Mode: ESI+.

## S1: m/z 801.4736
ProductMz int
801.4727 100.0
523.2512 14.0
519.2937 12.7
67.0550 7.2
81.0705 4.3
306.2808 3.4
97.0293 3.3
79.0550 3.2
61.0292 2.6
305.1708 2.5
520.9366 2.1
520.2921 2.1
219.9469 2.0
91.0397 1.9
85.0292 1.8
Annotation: Unassigned. Observed at 13.2 min.

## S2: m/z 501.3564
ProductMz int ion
501.3570 100.0 precursor
79.0549 21.7 C6H7+
93.0703 20.5 C7H9+
81.0704 16.3 C6H9+
67.0549 13.7 C5H7+
121.1013 10.6 C9H13+
91.0546 8.1 C7H7+
55.0551 7.1 C4H7+
95.0859 7.0 C7H11+
107.0858 6.9 C8H11+
105.0702 6.3 C8H9+
131.0857 4.8 C10H11+
133.1011 4.2 C10H13+
69.0705 4.2 C5H9+
119.0857 3.7 C9H11+
149.1326 3.6 C11H17+
83.0861 3.1 C6H11+
159.1171 2.9 C12H15+
Annotation: Composition C31H49O5+; not identified further. Observed at 12.5 min.

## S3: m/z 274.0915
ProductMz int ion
121.0285 100.0 C7H5O2+ loss of C4H11NO5
167.0337 72.4 C8H7O4+ loss of C3H9NO3
274.0917 69.6 precursor
197.0444 48.0 C9H9O5+ loss of C2H7NO2
179.0336 24.3 C9H7O4+ loss of C2H9NO3
60.0451 23.7 C2H6NO+
196.0606 19.2 C9H10NO4+ loss of C2H6O3
151.0393 17.2 C8H7O3+ loss of C3H9NO4
214.0704 13.7 C9H12NO5+ loss of C2H4O2
172.0603 13.3 C7H10NO4+ loss of C4H6O3
215.0548 13.2 C9H11O6+ loss of C2H5NO
232.0814 12.8 C9H14NO6+ loss of C2H2O
150.0548 12.0 C8H8NO2+ loss of C3H8O5
256.0811 11.8
166.0496 10.6 C8H8NO3+ loss of C3H8O4
96.0447 9.9 C5H6NO+ loss of C6H10O6
120.0444 9.2 C7H6NO+ loss of C4H10O6
123.0442 8.7 C7H7O2+ loss of C4H9NO5
Annotation: Putatively N-acetylneuraminate (C11H19NO9, [M+H-2H2O]+): OC1CC(O)(C(=O)O)OC(C(O)C(O)CO)C1NC(C)=O. Class: Organic oxygen compounds > Organooxygen compounds. Observed at 13.7 min.

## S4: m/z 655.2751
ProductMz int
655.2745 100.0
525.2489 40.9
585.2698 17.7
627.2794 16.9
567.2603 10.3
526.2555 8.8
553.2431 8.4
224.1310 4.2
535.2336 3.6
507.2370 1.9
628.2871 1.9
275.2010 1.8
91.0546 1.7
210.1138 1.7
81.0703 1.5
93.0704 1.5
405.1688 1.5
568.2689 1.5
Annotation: No confident match or formula. Observed at 12.6 min.

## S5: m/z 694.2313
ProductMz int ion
694.2319 100.0 precursor
617.2388 29.0
635.2492 23.8 C28H36FN6O10+ loss of CHNS
585.2142 12.0
676.2188 11.0 C29H35FN7O9S+ loss of H2O
472.1889 6.9
473.1972 6.6
618.2396 6.4
636.2518 5.2
513.3615 4.7
391.1905 2.8
405.2080 2.2
576.2396 2.0 C26H35FN7O5S+ loss of C3H2O5
541.2227 1.9
558.2261 1.8
488.2197 1.8
474.1976 1.6
516.2197 1.6
Annotation: Formula C29H36FN7O10S ([M+H]+), rings plus double bonds: 15. No structure assigned. Observed at 12.3 min.

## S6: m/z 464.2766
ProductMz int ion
335.2577 100.0 C21H35O3+ loss of CH8NO4P
67.0550 24.6 C5H7+
81.0706 21.7 C6H9+
113.0002 16.9 CH6O4P+
95.0858 15.5 C7H11+
93.0706 13.4 C7H9+
169.0261 9.8 C4H10O5P+
79.0548 9.0 C6H7+
336.2608 8.1
57.0343 7.8 C3H5O+
261.2206 7.6
109.1018 7.5 C8H13+
107.0858 7.1 C8H11+
55.0552 3.9
121.1010 3.4
Annotation: Ion C22H43NO7P+, likely [M+NH4]+ of C22H39O7P; structure open. Likely class: Glycerophospholipids. Observed at 13.9 min.
Possible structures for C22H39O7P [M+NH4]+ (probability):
  CCC=CCC=CCC=CCCCCCCCC(=O)OCC(O)COP(=O)(O)OC (in silico): 0.16
  CCC=CCC=CCC=CCCCCCCCC(=O)OC(CO)COP(=O)(O)OC (in silico): 0.03
  something else: 0.81

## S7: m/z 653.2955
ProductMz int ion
653.2965 100.0 precursor
579.2598 23.9 C34H35N4O5+ loss of C3H6O2
465.2281 5.6
535.2716 5.4
580.2627 4.9
480.2524 4.7
503.2442 3.8
621.2692 3.5
561.2507 2.5 C34H33N4O4+ loss of C3H8O3
594.2833 2.5 C35H38N4O5+•
406.2160 2.2
593.2742 2.2
421.2401 2.0 C28H29N4+
405.2093 1.9
479.2437 0.9
420.2307 0.8
391.1913 0.8
575.2307 0.8
Annotation: Ion C37H41N4O7+, likely [M+H]+ of C37H40N4O7; structure open. Likely class: Tetrapyrroles and derivatives. Observed at 12.8 min.
Possible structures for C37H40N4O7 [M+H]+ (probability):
  C=Cc1c(C)c2cc3nc(c4c5nc(cc6[nH]c(cc1[nH]2)c(C)c6CC)C(C)=C5C(=O)OC4(OC)C(=O)OC)C(CCC(=O)OC)C3C: 0.15
  C=Cc1c2[nH]c(c1C)C=C1N=C(C(=C(O)C(=O)OC)C3=NC(=CC4=NC(=C2)C(C)=C4CC)C(C)=C3C(=O)OC)C(CCC(=O)OC)C1C: 0.15
  CCC1=C(C=O)c2cc3[nH]c(cc4nc(c5c6[nH]c(cc1n2)c(C)c6C(=O)C5(OC)C(=O)OC)C(CCC(=O)OC)C4C)c(C)c3CC (in silico): 0.03
  something else: 0.67

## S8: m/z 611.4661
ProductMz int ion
611.4661 100.0 precursor
67.0549 19.8 C5H7+
81.0704 18.4 C6H9+
93.0703 16.7 C7H9+
79.0548 13.9 C6H7+
105.0702 13.7 C8H9+
95.0860 13.5 C7H11+
91.0545 13.4 C7H7+
119.0856 10.6 C9H11+
121.1013 9.6 C9H13+
131.0856 9.2 C10H11+
107.0858 9.1 C8H11+
145.1013 8.7 C11H13+
133.1013 8.5 C10H13+
55.0551 8.1 C4H7+
335.2581 7.7 C21H35O3+
259.2055 7.5 C18H27O+
159.1165 6.5 C12H15+
Annotation: Composition C39H63O5+; not identified further. Observed at 13.4 min.

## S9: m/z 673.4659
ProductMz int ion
623.4303 100.0 C39H59O6+ loss of CH6O2
275.2003 73.9 C18H27O2+
81.0705 59.1 C6H9+
641.4407 55.2 C39H61O7+ loss of CH4O
655.4559 38.3 C40H63O7+ loss of H2O
349.2363 37.1
93.0703 29.7 C7H9+
67.0549 29.0 C5H7+
91.0546 28.4 C7H7+
105.0702 26.7 C8H9+
79.0548 24.3 C6H7+
55.0550 22.7 C4H7+
109.0650 22.6 C7H9O+
95.0861 21.9 C7H11+
119.0857 19.4 C9H11+
673.4650 18.8 precursor
133.1010 18.6 C10H13+
145.1010 18.3 C11H13+
Annotation: Best ion formula, uncertain: C40H65O8+. Observed at 12.2 min.

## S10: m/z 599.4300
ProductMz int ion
581.4194 100.0 C37H57O5+ loss of H2O
307.2263 44.5 C19H31O3+
81.0704 25.3 C6H9+
79.0547 23.1 C6H7+
67.0550 22.5 C5H7+
93.0703 21.9 C7H9+
105.0702 21.5 C8H9+
91.0546 19.6 C7H7+
275.2002 18.6 C18H27O2+
582.4226 16.9
133.1010 15.7 C10H13+
95.0860 13.4 C7H11+
69.0706 12.0 C5H9+
97.0652 10.7 C6H9O+
119.0858 10.3 C9H11+
121.1012 9.8 C9H13+
55.0551 8.9 C4H7+
107.0858 8.7 C8H11+
Annotation: Best ion formula, uncertain: C37H59O6+. Observed at 13.8 min.

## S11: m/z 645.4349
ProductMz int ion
81.0704 100.0 C6H9+
595.3992 89.1 C37H55O6+ loss of CH6O2
109.0651 74.0 C7H9O+
627.4242 60.2
79.0547 34.6 C6H7+
645.4348 33.8 precursor
613.4113 30.9 C37H57O7+ loss of CH4O
275.1996 25.4
91.0547 20.7 C7H7+
95.0860 20.3 C7H11+
67.0550 19.8 C5H7+
321.2059 18.1 C19H29O4+
596.3991 17.5
119.0856 17.3 C9H11+
105.0701 17.1 C8H9+
93.0704 17.0 C7H9+
71.0498 16.7 C4H7O+
628.4299 15.7
Annotation: Best ion formula, uncertain: C38H61O8+. Observed at 12.0 min.

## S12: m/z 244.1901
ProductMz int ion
163.1480 100.0 C12H19+ loss of CH7NO3
181.1584 94.0 C12H21O+ loss of CH5NO2
83.0860 63.7 C6H11+ loss of C7H15NO3
97.1015 50.9 C7H13+ loss of C6H13NO3
81.0705 49.1 C6H9+ loss of C7H17NO3
55.0550 45.7 C4H7+ loss of C9H19NO3
69.0705 39.6 C5H9+ loss of C8H17NO3
121.1013 32.8 C9H13+ loss of C4H13NO3
95.0860 31.2 C7H11+ loss of C6H15NO3
244.1908 25.9 precursor
107.0859 24.3 C8H11+ loss of C5H15NO3
67.0549 22.7 C5H7+ loss of C8H19NO3
93.0702 21.9 C7H9+ loss of C6H17NO3
226.1797 19.9 C13H24NO2+ loss of H2O
57.0706 14.6 C4H9+ loss of C9H17NO3
198.1852 14.1 C12H24NO+ loss of CH2O2
111.0806 13.7 C7H11O+ loss of C6H15NO2
97.0653 13.2 C6H9O+ loss of C7H17NO2
Annotation: Ion C13H26NO3+, likely [M+H]+ of C13H25NO3; structure open. Likely class: Fatty Acyls. Observed at 14.0 min.
Possible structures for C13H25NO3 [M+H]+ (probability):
  13-amino-13-oxotridecanoic acid, NC(=O)CCCCCCCCCCCC(=O)O (in silico): 0.13
  something else: 0.87

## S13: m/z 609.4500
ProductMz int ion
609.4504 100.0 precursor
275.2002 18.3 C18H27O2+
93.0703 14.2 C7H9+
79.0548 12.7 C6H7+
67.0549 12.5 C5H7+
81.0704 12.0 C6H9+
91.0544 8.9 C7H7+
95.0859 7.9 C7H11+
105.0703 6.6 C8H9+
107.0858 6.2 C8H11+
119.0856 5.4 C9H11+
55.0550 5.4 C4H7+
131.0856 5.1 C10H11+
145.1013 4.3 C11H13+
121.1014 4.1 C9H13+
69.0705 4.1 C5H9+
257.1898 3.9 C18H25O+
133.1009 3.7 C10H13+
Annotation: Composition C39H61O5+; not identified further. Observed at 14.3 min.

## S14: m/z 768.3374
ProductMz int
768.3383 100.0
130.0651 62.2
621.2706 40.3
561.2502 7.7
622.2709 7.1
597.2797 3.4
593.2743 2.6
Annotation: No confident match or formula. Observed at 11.9 min.

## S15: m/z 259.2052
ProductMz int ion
259.2054 100.0 precursor
175.1481 67.0 C13H19+ loss of C5H8O
119.0857 35.1 C9H11+ loss of C9H16O
159.1167 22.5 C12H15+ loss of C6H12O
133.1012 21.5 C10H13+ loss of C8H14O
201.1637 21.1 C15H21+ loss of C3H6O
161.1322 20.3 C12H17+ loss of C6H10O
69.0705 19.1 C5H9+ loss of C13H18O
105.0701 18.2 C8H9+ loss of C10H18O
145.1012 17.6 C11H13+ loss of C7H14O
85.0654 17.1 C5H9O+ loss of C13H18
123.1169 17.1 C9H15+ loss of C9H12O
71.0498 16.8 C4H7O+ loss of C14H20
171.1168 14.5 C13H15+ loss of C5H12O
241.1949 13.6 C18H25+ loss of H2O
107.0858 13.2 C8H11+ loss of C10H16O
109.1016 12.0 C8H13+ loss of C10H14O
135.0804 11.9 C9H11O+ loss of C9H16
Annotation: Composition C18H27O+; not identified further. Likely class: Prenol lipids. Observed at 12.7 min.

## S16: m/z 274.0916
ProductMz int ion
121.0285 100.0 C7H5O2+ loss of C4H11NO5
167.0339 69.1 C8H7O4+ loss of C3H9NO3
274.0918 64.6 precursor
197.0445 44.9 C9H9O5+ loss of C2H7NO2
179.0341 20.0 C9H7O4+ loss of C2H9NO3
60.0452 19.3 C2H6NO+
151.0392 19.0 C8H7O3+ loss of C3H9NO4
196.0605 16.8 C9H10NO4+ loss of C2H6O3
214.0710 13.9 C9H12NO5+ loss of C2H4O2
96.0446 12.6 C5H6NO+ loss of C6H10O6
166.0498 12.0 C8H8NO3+ loss of C3H8O4
215.0547 10.7 C9H11O6+ loss of C2H5NO
256.0819 10.7 C11H14NO6+ loss of H2O
110.0604 10.4 C6H8NO+ loss of C5H8O6
172.0603 10.2 C7H10NO4+ loss of C4H6O3
150.0553 10.1 C8H8NO2+ loss of C3H8O5
122.0599 9.2 C7H8NO+ loss of C4H8O6
178.0498 9.2 C9H8NO3+ loss of C2H8O4
Annotation: Composition C11H16NO7+; not identified further. Likely class: Organooxygen compounds. Observed at 12.3 min.

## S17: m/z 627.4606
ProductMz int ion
609.4504 100.0 C39H61O5+ loss of H2O
275.2002 61.7 C18H27O2+
627.4612 51.5 precursor
81.0704 38.5 C6H9+
349.2366 33.7
93.0703 33.4 C7H9+
335.2575 30.5 C21H35O3+
67.0549 30.3 C5H7+
79.0548 25.2 C6H7+
610.4540 23.8
95.0859 22.3 C7H11+
91.0546 20.8 C7H7+
105.0702 20.5 C8H9+
107.0858 19.4 C8H11+
121.1012 13.9 C9H13+
133.1011 12.9 C10H13+
131.0855 12.6 C10H11+
145.1010 12.5 C11H13+
Annotation: Best ion formula, uncertain: C39H63O6+. Observed at 14.3 min.

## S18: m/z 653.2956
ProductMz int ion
653.2972 100.0 precursor
621.2701 82.4 C36H37N4O6+ loss of CH4O
561.2491 65.1 C34H33N4O4+ loss of C3H8O3
635.4866 15.0
622.2756 13.1
562.2538 11.5
313.2767 7.0
589.2480 6.3
291.1971 5.1
227.1283 3.0
603.4664 2.8
67.0550 2.8
95.0862 2.6
57.0708 2.5
Annotation: Ion C37H41N4O7+, likely [M+H]+ of C37H40N4O7; structure open. Likely class: Tetrapyrroles and derivatives. Observed at 13.4 min.
Possible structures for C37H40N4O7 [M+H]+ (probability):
  C=Cc1c2[nH]c(c1C)C=C1N=C(C(=C(O)C(=O)OC)C3=NC(=CC4=NC(=C2)C(C)=C4CC)C(C)=C3C(=O)OC)C(CCC(=O)OC)C1C: 0.14
  C=Cc1c(C)c2cc3nc(c4c5nc(cc6[nH]c(cc1[nH]2)c(C)c6CC)C(C)=C5C(=O)OC4(OC)C(=O)OC)C(CCC(=O)OC)C3C: 0.09
  C=CC1=C(C)C2=NC1=Cc1[nH]c(c(CC)c1C)C=C1N=C(C(C(=O)OC)=C1C)C(C(=O)OC)=C1N=C(C2=CO)C(C)C1CCC(=O)OC: 0.08
  something else: 0.69

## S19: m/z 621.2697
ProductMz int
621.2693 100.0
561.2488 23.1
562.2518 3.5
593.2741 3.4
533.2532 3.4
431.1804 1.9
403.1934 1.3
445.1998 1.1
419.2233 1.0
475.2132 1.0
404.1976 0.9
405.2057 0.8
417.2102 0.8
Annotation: Unknown. Observed at 14.0 min.

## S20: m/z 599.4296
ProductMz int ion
599.4296 100.0 precursor
81.0704 42.3 C6H9+
581.4193 36.5 C37H57O5+ loss of H2O
79.0548 28.5 C6H7+
93.0703 21.7 C7H9+
67.0549 19.2 C5H7+
91.0547 16.8 C7H7+
121.1013 15.6 C9H13+
95.0859 15.0 C7H11+
105.0701 14.6 C8H9+
307.2267 13.8 C19H31O3+
119.0856 13.6 C9H11+
55.0550 11.0 C4H7+
147.1168 10.9 C11H15+
107.0858 10.2 C8H11+
109.0651 10.1 C7H9O+
275.2005 9.7 C18H27O2+
133.1009 8.7 C10H13+
Annotation: Best ion formula, uncertain: C37H59O6+. Observed at 12.8 min.

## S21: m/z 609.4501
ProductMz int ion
609.4505 100.0 precursor
275.2001 21.8 C18H27O2+
67.0549 16.3 C5H7+
79.0548 16.2 C6H7+
93.0703 15.9 C7H9+
81.0705 15.8 C6H9+
105.0702 13.1 C8H9+
91.0546 12.7 C7H7+
95.0859 11.8 C7H11+
107.0856 10.9 C8H11+
121.1012 7.6 C9H13+
55.0551 7.6 C4H7+
131.0857 7.0 C10H11+
69.0705 6.5 C5H9+
133.1011 6.5 C10H13+
119.0857 6.2 C9H11+
145.1013 5.4 C11H13+
257.1903 4.8 C18H25O+
Annotation: Composition C39H61O5+; not identified further. Observed at 13.1 min.

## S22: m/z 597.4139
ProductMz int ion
597.4140 100.0 precursor
291.1951 21.6 C18H27O3+
79.0548 17.4 C6H7+
93.0703 14.4 C7H9+
67.0549 11.0 C5H7+
81.0705 10.8 C6H9+
121.1012 9.2 C9H13+
91.0547 9.1 C7H7+
69.0705 8.1 C5H9+
55.0551 7.6 C4H7+
105.0704 6.7 C8H9+
95.0860 5.5 C7H11+
107.0860 5.4 C8H11+
119.0855 5.2 C9H11+
223.1325 5.0 C13H19O3+
579.4047 4.7 C37H55O5+ loss of H2O
133.1011 4.4 C10H13+
109.1013 3.9 C8H13+
Annotation: Best ion formula, uncertain: C37H57O6+. Observed at 13.0 min.

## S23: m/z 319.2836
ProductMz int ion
89.0602 100.0
151.0964 55.7 C6H15O4+ loss of C12H24
57.0707 33.2 C4H9+
133.0859 27.6
71.0862 24.7 C5H11+
85.1016 15.6 C6H13+
319.2833 12.4 precursor
107.0706 4.9 C4H11O3+
Annotation: Putatively Triethylene Glycol Monododecyl Ether (C18H38O4, [M+H]+): C(CO)OCCOCCOCCCCCCCCCCCC Chain isomers are possible. Observed at 12.1 min.

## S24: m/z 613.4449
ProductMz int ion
613.4473 100.0 precursor
79.0548 26.6 C6H7+
93.0703 20.9 C7H9+
81.0704 17.9 C6H9+
67.0549 17.6 C5H7+
55.0551 13.5 C4H7+
91.0545 13.0 C7H7+
121.1015 12.2 C9H13+
275.1994 11.6
105.0701 11.5 C8H9+
119.0859 10.7 C9H11+
95.0858 9.6 C7H11+
163.1116 8.8 C11H15O+
107.0857 8.7 C8H11+
83.0862 7.8 C6H11+
149.0968 7.8 C10H13O+
95.0499 7.6 C6H7O+
145.1016 6.1 C11H13+
Annotation: Composition C38H61O6+; not identified further. Observed at 13.7 min.

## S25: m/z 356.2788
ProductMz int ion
307.2262 100.0 C19H31O3+ loss of CH7NO
275.2001 54.4 C18H27O2+ loss of C2H11NO2
81.0705 29.9 C6H9+
308.2299 14.0
109.0649 13.5 C7H9O+
79.0547 12.6 C6H7+
105.0701 10.6 C8H9+
95.0858 10.2 C7H11+
71.0498 9.5 C4H7O+
67.0550 9.1 C5H7+
147.1166 8.3 C11H15+
93.0705 8.3 C7H9+
119.0858 8.1 C9H11+
145.1010 6.9 C11H13+
83.0860 6.9 C6H11+
91.0546 6.8 C7H7+
121.1014 6.8 C9H13+
276.2031 6.5
Annotation: Composition C20H38NO4+; not identified further. Observed at 11.9 min.

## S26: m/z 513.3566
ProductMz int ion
513.3571 100.0 precursor
91.0547 28.0 C7H7+
67.0549 15.1 C5H7+
79.0548 13.5 C6H7+
81.0705 12.2 C6H9+
93.0702 11.2 C7H9+
105.0702 10.9 C8H9+
133.1012 9.5 C10H13+
95.0859 7.6 C7H11+
107.0857 5.5 C8H11+
119.0861 5.0 C9H11+
55.0550 4.8 C4H7+
121.1014 4.6 C9H13+
131.0856 4.3 C10H11+
117.0703 4.1 C9H9+
135.1171 4.0 C10H15+
69.0704 3.9 C5H9+
421.3098 3.5 C29H41O2+ loss of C3H8O3
Annotation: Composition C32H49O5+; not identified further. Observed at 12.3 min.

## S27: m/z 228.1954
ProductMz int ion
95.0859 100.0 C7H11+ loss of C6H15NO2
175.1480 75.0 C13H19+ loss of 2 H2O + NH3
109.1014 58.7 C8H13+ loss of C5H13NO2
81.0704 56.0 C6H9+ loss of C7H17NO2
67.0549 50.4 C5H7+ loss of C8H19NO2
83.0860 42.8 C6H11+ loss of C7H15NO2
193.1587 36.0 C13H21O+ loss of H2O + NH3
55.0550 33.0 C4H7+ loss of C9H19NO2
97.1015 32.1 C7H13+ loss of C6H13NO2
69.0705 27.8 C5H9+ loss of C8H17NO2
133.1012 22.3 C10H13+ loss of C3H13NO2
228.1960 20.3 precursor
119.0857 16.0 C9H11+ loss of C4H15NO2
93.0702 14.6 C7H9+ loss of C6H17NO2
211.1695 14.1 C13H23O2+ loss of NH3
151.1478 13.1 C11H19+ loss of C2H7NO2
147.1165 12.3 C11H15+ loss of C2H11NO2
111.0806 11.8 C7H11O+ loss of C6H15NO
Annotation: Composition C13H26NO2+; not identified further. Likely class: Fatty Acyls. Observed at 13.8 min.

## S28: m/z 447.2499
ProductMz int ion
335.2577 100.0 C21H35O3+ loss of CH5O4P
113.0001 42.5 CH6O4P+
81.0704 26.0 C6H9+
95.0860 23.2 C7H11+
67.0549 22.8 C5H7+
169.0258 17.2 C4H10O5P+
93.0703 15.1 C7H9+
261.2212 15.0 C18H29O+ loss of C4H11O6P
79.0548 12.5 C6H7+
447.2498 12.3 precursor
109.1015 11.2 C8H13+
429.2407 11.0 C22H38O6P+ loss of H2O
336.2613 10.8
57.0343 9.1 C3H5O+
107.0858 8.9 C8H11+
91.0546 8.5 C7H7+
187.0363 7.6 C4H12O6P+
121.1016 6.7 C9H13+
Annotation: Ion C22H40O7P+, likely [M+H]+ of C22H39O7P; structure open. Likely class: Glycerophospholipids. Observed at 13.8 min.
Possible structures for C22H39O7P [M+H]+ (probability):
  CCC=CCC=CCC=CCCCCCCCC(=O)OCC(O)COP(=O)(O)OC (in silico): 0.14
  CCC=CCC=CCC=CCCCCCCCC(=O)OC(CO)COP(=O)(O)OC (in silico): 0.04
  something else: 0.82

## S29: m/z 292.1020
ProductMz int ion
274.0919 100.0 C11H16NO7+ loss of H2O
121.0286 73.9 C7H5O2+ loss of C4H13NO6
292.1020 68.5 precursor
167.0336 54.3 C8H7O4+ loss of C3H11NO4
197.0442 33.9 C9H9O5+ loss of C2H9NO3
232.0816 33.5 C9H14NO6+ loss of C2H4O2
60.0452 31.4 C2H6NO+
179.0338 27.3 C9H7O4+ loss of C2H11NO4
214.0718 22.6 C9H12NO5+ loss of C2H6O3
103.0392 21.4 C4H7O3+ loss of C7H11NO5
154.0501 19.4 C7H8NO3+ loss of C4H10O5
68.0501 19.0 C4H6N+
84.0448 18.5 C4H6NO+
112.0395 17.7 C5H6NO2+ loss of C6H12O6
151.0395 17.4 C8H7O3+ loss of C3H11NO5
110.0603 16.9 C6H8NO+ loss of C5H10O7
81.0339 16.9 C5H5O+
196.0608 15.0 C9H10NO4+ loss of C2H8O4
Annotation: Composition C11H18NO8+; not identified further. Likely class: Organooxygen compounds. Observed at 14.4 min.

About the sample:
Run details: run type: pooled QC
Data set: MetaboLights MTBLS1550 - GNPS Metabolomics analysis identifies metabolites associated with systemic acquired resistance in Arabidopsis
Tags: GNPS Metabolomics MetaboLights
